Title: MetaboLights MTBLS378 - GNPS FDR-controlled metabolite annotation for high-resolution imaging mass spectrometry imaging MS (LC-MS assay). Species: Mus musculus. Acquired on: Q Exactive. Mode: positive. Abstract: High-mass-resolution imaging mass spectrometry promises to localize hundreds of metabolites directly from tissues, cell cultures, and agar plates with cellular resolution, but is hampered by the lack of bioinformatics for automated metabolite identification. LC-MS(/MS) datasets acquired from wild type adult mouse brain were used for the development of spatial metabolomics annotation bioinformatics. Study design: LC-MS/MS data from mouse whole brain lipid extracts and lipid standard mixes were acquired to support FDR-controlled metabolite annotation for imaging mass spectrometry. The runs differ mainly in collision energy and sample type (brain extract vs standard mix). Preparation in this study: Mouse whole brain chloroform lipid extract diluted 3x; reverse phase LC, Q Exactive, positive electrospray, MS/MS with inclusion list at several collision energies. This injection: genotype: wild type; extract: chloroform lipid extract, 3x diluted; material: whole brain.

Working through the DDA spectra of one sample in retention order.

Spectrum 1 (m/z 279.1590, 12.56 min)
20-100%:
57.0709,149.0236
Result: C16H23O4+; most likely C16H22O4 as [M+H]+. No structure assigned. Class: Benzene and substituted derivatives.
Structure candidates for C16H22O4 [M+H]+, most likely first: Dibutyl phthalate, CCCCOC(=O)c1ccccc1C(=O)OCCCC: 0.30; Diisobutyl phthalate, CC(C)COC(=O)c1ccccc1C(=O)OCC(C)C: 0.14; MEHP, CCCCC(CC)COC(=O)c1ccccc1C(=O)O: 0.07; Octyl hydrogen phthalate, CCCCCCCCOC(=O)c1ccccc1C(=O)O: 0.04; other: 0.45

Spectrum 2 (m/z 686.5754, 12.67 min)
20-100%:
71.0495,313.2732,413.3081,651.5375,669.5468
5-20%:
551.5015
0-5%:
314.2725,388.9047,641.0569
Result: Level 3: DG 16:0_24:6 | C43H72O5 | [M+NH4]+.

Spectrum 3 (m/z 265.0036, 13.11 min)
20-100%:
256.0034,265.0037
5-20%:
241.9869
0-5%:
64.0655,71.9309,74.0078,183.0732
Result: Not annotated.

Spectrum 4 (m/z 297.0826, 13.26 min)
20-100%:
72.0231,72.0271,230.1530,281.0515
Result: C12H13F3N2O2, seen as [M+Na]+; assigned to Fluzinamide, CNC(=O)N1CC(Oc2cccc(C(F)(F)F)c2)C1.
Structure candidates for C12H13F3N2O2 [M+Na]+, most likely first: Fluzinamide, CNC(=O)N1CC(Oc2cccc(C(F)(F)F)c2)C1: 0.96; other: 0.04

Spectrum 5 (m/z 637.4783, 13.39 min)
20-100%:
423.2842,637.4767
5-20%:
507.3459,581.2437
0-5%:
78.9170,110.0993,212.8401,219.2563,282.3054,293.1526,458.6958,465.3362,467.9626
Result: Unknown.
